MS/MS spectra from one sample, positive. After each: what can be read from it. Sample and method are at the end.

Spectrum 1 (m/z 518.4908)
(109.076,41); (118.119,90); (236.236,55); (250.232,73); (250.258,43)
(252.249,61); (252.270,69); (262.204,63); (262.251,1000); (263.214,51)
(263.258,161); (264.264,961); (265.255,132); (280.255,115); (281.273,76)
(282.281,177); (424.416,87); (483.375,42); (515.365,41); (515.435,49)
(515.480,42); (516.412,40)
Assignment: [M+H-H2O]+ of Cer 34:2;O2, C34H65NO3 (rule-based lipid annotation). Only the total of carbons and double bonds is known. Elutes at 9.1 min.
Assigned peaks: 236.236: C16H30N+; 262.251: C18H32N+; 264.264: C18H34N+

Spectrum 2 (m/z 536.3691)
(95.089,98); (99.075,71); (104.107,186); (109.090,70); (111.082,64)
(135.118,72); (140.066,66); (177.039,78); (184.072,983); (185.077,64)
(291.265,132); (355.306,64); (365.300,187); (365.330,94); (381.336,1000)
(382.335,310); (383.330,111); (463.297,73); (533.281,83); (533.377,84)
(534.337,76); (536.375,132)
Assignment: lysophosphatidylcholine; LPC 19:1; C27H54NO7P; [M+H]+. Double-bond position and branching are not determined. Elutes at 6.9 min.
Assigned peaks: 104.107: C5H14NO+; 184.072: C5H15NO4P+; 291.265: C20H35O+; 365.300: C23H41O3+

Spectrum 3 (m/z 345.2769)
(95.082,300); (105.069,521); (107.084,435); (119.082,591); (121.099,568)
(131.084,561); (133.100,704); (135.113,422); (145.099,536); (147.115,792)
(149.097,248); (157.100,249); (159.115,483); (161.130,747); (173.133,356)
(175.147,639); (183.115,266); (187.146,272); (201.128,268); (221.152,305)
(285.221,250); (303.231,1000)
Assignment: Composition C23H37O2+; not identified further. (p = 0.98). Elutes at 8.1 min.
Ranked candidates for C23H40O4 [M+H-2H2O]+: CCCCCC(O)C=CC1CCC(O)C1CC=CCCCC(=O)OC(C)C (0.25); none of these (0.75)
Assigned peaks: 105.069: C8H9+; 107.084: C8H11+; 131.084: C10H11+; 133.100: C10H13+; 145.099: C11H13+; 147.115: C11H15+; 157.100: C12H13+; 159.115: C12H15+; 161.130: C12H17+; 175.147: C13H19+; 183.115: C14H15+; 187.146: C14H19+; 221.152: C14H21O2+; 303.231: C20H31O2+ loss of C3H6

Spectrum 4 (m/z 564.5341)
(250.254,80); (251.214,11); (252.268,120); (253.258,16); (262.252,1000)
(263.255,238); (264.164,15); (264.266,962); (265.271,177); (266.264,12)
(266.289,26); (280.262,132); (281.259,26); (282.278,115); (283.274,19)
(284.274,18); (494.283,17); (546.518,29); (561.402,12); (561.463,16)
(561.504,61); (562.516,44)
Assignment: Cer 36:2;O2, C36H69NO3, [M+H]+; ceramide by its class-specific fragments. Sum composition; the individual chains are not resolved. Elutes at 9.5 min.
Assigned peaks: 262.252: C18H32N+; 264.266: C18H34N+; 280.262: C18H34NO+; 282.278: C18H36NO+

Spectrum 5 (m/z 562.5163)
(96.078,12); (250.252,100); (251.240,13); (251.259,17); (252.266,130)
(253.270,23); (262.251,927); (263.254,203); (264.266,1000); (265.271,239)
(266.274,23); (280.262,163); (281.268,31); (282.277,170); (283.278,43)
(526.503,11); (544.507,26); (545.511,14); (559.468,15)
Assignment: Fragments are those of a ceramide. Mass fits Cer 36:3;O2, C36H67NO3, as [M+H]+. Only the total of carbons and double bonds is known. Elutes at 9.1 min.
Assigned peaks: 250.252: C17H32N+; 252.266: C17H34N+; 262.251: C18H32N+; 264.266: C18H34N+; 280.262: C18H34NO+; 282.277: C18H36NO+

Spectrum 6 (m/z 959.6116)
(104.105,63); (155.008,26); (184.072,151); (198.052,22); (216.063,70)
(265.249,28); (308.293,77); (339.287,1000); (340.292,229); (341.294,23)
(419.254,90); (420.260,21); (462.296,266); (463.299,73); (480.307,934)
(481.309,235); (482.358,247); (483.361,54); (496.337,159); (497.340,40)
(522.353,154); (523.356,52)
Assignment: Composition C46H93N2O14P2+; not identified further. (p = 0.97). Elutes at 6.0 min.
Assigned peaks: 104.105: C5H14NO+; 184.072: C5H15NO4P+; 216.063: C12H10NO3+; 308.293: C20H38NO+

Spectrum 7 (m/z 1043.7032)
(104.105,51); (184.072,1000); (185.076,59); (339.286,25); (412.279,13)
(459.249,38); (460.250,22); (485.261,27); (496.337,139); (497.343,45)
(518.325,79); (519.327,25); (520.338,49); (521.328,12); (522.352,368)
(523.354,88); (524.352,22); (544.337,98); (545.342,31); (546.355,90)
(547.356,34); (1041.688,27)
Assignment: Composition C52H105N2O14P2+; not identified further. (p = 0.90). Elutes at 6.0 min.
Assigned peaks: 184.072: C5H15NO4P+

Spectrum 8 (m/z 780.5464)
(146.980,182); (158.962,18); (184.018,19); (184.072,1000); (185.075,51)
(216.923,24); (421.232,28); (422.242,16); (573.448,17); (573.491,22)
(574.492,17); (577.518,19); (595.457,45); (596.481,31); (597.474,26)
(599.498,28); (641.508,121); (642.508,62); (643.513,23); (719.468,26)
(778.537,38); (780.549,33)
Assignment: Likely formula C44H78NO8P ([M+H]+, ion C44H79NO8P+). (p = 0.93). Elutes at 10.0 min.
Assigned peaks: 184.072: C5H15NO4P+; 780.549: C44H79NO8P+ precursor

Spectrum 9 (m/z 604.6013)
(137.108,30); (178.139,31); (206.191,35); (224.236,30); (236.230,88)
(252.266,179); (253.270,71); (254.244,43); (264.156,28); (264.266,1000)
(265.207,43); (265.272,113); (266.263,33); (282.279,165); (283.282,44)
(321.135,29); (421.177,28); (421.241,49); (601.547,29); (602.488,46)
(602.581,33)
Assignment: [M+H-H2O]+ of Cer 18:1;O2/22:0, C40H79NO3 (rule-based lipid annotation). Double-bond positions are not determined. Elutes at 11.6 min.
Assigned peaks: 252.266: C17H34N+; 254.244: C16H32NO+; 264.266: C18H34N+

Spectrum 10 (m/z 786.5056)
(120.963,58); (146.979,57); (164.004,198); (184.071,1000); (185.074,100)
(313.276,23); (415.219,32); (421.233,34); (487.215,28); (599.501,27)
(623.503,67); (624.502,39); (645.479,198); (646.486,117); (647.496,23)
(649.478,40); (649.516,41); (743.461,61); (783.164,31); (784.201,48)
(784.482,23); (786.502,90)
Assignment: Composition C43H74NNaO8P+; not identified further. (p = 0.98). Elutes at 9.2 min.
Assigned peaks: 645.479: C41H66NaO4+; 786.502: C43H74NNaO8P+ precursor

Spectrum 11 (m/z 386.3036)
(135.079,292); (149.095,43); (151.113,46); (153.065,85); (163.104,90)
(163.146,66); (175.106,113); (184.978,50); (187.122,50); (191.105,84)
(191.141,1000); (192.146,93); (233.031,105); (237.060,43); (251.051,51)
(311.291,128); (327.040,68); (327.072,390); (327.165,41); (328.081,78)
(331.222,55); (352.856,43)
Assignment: Composition C25H40NO2+; not identified further. (p = 0.90). Elutes at 13.4 min.
Assigned peaks: 135.079: C9H11O+; 149.095: C10H13O+; 163.146: C12H19+; 191.105: C12H15O2+; 191.141: C13H19O+

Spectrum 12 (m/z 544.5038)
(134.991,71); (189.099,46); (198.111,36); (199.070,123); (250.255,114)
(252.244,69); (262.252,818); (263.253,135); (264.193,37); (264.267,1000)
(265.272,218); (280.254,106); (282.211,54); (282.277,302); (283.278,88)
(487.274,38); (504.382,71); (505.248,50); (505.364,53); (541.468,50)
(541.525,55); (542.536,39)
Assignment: Cer 36:3;O2, C36H67NO3, [M+H-H2O]+; ceramide by its class-specific fragments. Elutes at 9.1 min.
Assigned peaks: 262.252: C18H32N+; 264.267: C18H34N+; 282.277: C18H36NO+

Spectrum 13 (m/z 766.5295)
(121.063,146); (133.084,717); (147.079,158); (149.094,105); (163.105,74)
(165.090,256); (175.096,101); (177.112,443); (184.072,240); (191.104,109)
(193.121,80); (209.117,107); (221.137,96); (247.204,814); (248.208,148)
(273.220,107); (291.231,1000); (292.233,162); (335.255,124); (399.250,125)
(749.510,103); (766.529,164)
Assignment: Composition C39H76NO13+; not identified further. (p = 0.97). Elutes at 6.5 min.
Assigned peaks: 121.063: C8H9O+; 133.084: C6H13O3+; 147.079: C10H11O+; 149.094: C10H13O+; 165.090: C10H13O2+; 175.096: C11H13NO+•; 177.112: C11H15NO+•; 184.072: C9H12O4+•; 191.104: C12H15O2+; 193.121: C12H17O2+; 209.117: C15H15N+•; 221.137: C10H21O5+; 247.204: C17H27O+; 273.220: C19H29O+; 291.231: C19H31O2+; 335.255: C21H35O3+; 399.250: C25H35O4+; 766.529: C39H76NO13+ precursor

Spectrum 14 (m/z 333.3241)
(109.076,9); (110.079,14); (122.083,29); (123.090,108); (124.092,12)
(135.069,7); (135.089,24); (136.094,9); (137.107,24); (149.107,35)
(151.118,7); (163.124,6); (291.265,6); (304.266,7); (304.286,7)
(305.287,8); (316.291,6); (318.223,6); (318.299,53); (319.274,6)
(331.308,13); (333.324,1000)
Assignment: Composition C22H41N2+; not identified further. (p = 0.99). Elutes at 8.9 min.
Ranked candidates for C22H41N2 [M]+: N,N-dimethyl-1-pentadecylpyridin-1-ium-4-amine, CCCCCCCCCCCCCCC[n+]1ccc(N(C)C)cc1 (0.30); none of these (0.70)
Assigned peaks: 109.076: C6H9N2+; 122.083: C7H10N2+•; 123.090: C7H11N2+; 137.107: C8H13N2+; 149.107: C9H13N2+; 318.299: C21H38N2+•; 333.324: C22H41N2+ precursor

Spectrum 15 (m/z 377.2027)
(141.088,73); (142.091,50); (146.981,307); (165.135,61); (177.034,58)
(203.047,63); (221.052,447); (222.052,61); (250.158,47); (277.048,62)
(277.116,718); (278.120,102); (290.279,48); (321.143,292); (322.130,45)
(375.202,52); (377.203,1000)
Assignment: Likely formula C16H35O6P ([M+Na]+, ion C16H35NaO6P+). (p = 0.97). Elutes at 10.5 min.
Ranked candidates for C16H35O6P [M+Na]+: CCCCOCCOP(=O)(OCCCC)OCCOCCCC (in silico) (0.22); none of these (0.78)
Assigned peaks: 141.088: C6H14NaO2+; 146.981: C2H5NaO4P+; 221.052: C6H15NaO5P+; 277.116: C10H23NaO5P+; 321.143: C12H27NaO6P+ loss of C4H8; 377.203: C16H35NaO6P+ precursor

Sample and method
Source given for the study: animalia
MS platform: maXis
Preparation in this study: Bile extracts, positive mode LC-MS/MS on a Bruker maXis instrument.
Material: bile
Method: positive mode LC-MS/MS, maXis
Data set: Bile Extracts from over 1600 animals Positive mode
